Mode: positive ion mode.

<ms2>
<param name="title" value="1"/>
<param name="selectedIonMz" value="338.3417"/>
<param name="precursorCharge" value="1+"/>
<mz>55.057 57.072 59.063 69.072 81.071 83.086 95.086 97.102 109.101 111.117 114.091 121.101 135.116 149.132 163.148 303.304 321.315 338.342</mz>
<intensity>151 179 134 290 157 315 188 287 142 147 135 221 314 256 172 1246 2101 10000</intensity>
<annotation>"" "" "" "" "" "C6H11+" "C7H11+" "C7H13+" "C8H13+" "C8H15+" "C6H12NO+" "C9H13+" "C10H15+" "C11H17+" "C12H19+" "C22H39+ loss of H2O + NH3" "C22H41O+ loss of NH3" "C22H44NO+ precursor"</annotation>
</ms2>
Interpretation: Ion formula C22H44NO+; adduct and structure open. Eluted at 4.6 min.

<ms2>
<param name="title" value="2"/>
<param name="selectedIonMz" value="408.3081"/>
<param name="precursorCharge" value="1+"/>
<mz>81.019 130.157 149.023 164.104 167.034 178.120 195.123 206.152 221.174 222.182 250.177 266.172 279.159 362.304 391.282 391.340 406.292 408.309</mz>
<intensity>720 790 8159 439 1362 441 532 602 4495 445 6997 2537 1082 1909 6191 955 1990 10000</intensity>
<annotation>"CH5O4+" "" "C8H5O3+" "" "C8H7O4+" "" "" "C13H20NO+" "C11H25O4+" "" "" "" "C16H23O4+" "C23H40NO2+ loss of CH2O2" "C24H39O4+ loss of NH3" "" "" "C24H42NO4+ precursor"</annotation>
</ms2>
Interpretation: Ion formula C24H42NO4+; adduct and structure open. Eluted at 3.1 min.

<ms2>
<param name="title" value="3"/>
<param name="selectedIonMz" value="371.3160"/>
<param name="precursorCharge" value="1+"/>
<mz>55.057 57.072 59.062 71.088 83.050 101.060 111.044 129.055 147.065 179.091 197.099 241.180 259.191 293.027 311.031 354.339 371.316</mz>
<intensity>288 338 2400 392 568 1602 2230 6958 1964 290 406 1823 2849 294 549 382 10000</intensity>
<annotation>"" "" "" "" "C5H7O+" "C5H9O2+" "C6H7O2+" "C6H9O3+" "C6H11O4+" "" "" "C14H25O3+" "C14H27O4+" "" "" "" "C22H43O4+ precursor"</annotation>
</ms2>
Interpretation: Ion C22H43O4+, likely [M+H]+ of C22H42O4; structure open. Eluted at 4.2 min.
Possible structures for C22H42O4 [M+H]+ (probability): Di(2-ethylhexyl) adipate, CCCCC(CC)COC(=O)CCCCC(=O)OCC(CC)CCCC (30%); Dioctyl adipate, CCCCCCCCOC(=O)CCCCC(=O)OCCCCCCCC (12%); bis(6-methylheptyl) hexanedioate, CC(C)CCCCCOC(=O)CCCCC(=O)OCCCCCC(C)C (4%); other (54%)

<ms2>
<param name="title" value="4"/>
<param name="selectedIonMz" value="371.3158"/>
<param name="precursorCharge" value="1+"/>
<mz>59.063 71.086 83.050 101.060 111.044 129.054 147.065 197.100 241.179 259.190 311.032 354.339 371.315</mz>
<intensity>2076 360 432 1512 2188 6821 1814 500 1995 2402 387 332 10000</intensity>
<annotation>"" "C5H11+" "" "C5H9O2+" "C6H7O2+" "C6H9O3+" "C6H11O4+" "" "C14H25O3+" "C14H27O4+" "" "" "C22H43O4+ precursor"</annotation>
</ms2>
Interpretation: Ion C22H43O4+, likely [M+H]+ of C22H42O4; structure open. Eluted at 3.7 min.
Possible structures for C22H42O4 [M+H]+ (probability): Di(2-ethylhexyl) adipate, CCCCC(CC)COC(=O)CCCCC(=O)OCC(CC)CCCC (30%); Dioctyl adipate, CCCCCCCCOC(=O)CCCCC(=O)OCCCCCCCC (12%); bis(6-methylheptyl) hexanedioate, CC(C)CCCCCOC(=O)CCCCC(=O)OCCCCCC(C)C (4%); other (54%)

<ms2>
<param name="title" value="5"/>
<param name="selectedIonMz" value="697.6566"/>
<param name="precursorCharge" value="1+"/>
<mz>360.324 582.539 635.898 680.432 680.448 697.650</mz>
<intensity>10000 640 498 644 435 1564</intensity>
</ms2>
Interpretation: Lipid FA 22:1 amide (C22H43NO, [2M+Na]+); chains and positions are not fixed. Another ion of the same compound would help confirm this. Eluted at 4.6 min.

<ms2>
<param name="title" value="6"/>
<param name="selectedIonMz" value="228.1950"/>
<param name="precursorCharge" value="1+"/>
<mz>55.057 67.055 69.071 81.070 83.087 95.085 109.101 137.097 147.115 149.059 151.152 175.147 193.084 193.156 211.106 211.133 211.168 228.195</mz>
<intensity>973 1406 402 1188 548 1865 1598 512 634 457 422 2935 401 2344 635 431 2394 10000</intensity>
<annotation>"" "" "C5H9+" "C6H9+" "" "C7H11+" "C8H13+" "" "" "" "" "C13H19+ loss of 2 H2O + NH3" "" "" "" "" "C13H23O2+ loss of NH3" "C13H26NO2+ precursor"</annotation>
</ms2>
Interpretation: Ion formula C13H26NO2+; adduct and structure open. Eluted at 3.1 min.

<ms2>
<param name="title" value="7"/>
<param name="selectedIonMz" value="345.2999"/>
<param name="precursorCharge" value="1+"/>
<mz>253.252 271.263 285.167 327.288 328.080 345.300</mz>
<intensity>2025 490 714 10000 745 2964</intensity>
<annotation>"C17H33O+ loss of C3H8O3" "C17H35O2+ loss of C3H6O2" "" "C20H39O3+ loss of H2O" "" "C20H41O4+ precursor"</annotation>
</ms2>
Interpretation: Ion formula C20H41O4+; adduct and structure open. Eluted at 3.2 min.

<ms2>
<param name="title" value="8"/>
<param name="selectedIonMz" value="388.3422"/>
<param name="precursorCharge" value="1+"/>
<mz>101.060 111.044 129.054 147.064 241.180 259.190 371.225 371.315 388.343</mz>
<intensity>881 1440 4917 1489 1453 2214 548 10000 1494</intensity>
<annotation>"C5H9O2+" "C6H7O2+" "C6H9O3+" "C6H11O4+" "" "C14H27O4+" "" "C22H43O4+ loss of NH3" "C22H46NO4+ precursor"</annotation>
</ms2>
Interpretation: Ion formula C22H46NO4+; adduct and structure open. Eluted at 4.3 min.

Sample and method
Study design: Untargeted lipidomics compares hepatic lipid profiles of wild type and knockout mice fed a high fat diet for 10 weeks. Each sample pooled liver tissue from three mice of the same group.
This injection: run type: standard; material: lipid standards; method: QTOF positive mode
Title: Metabolomics Workbench ST000683 - GNPS - Untargeted Lipidomics for hepatic lipid profile wild type versus knockout
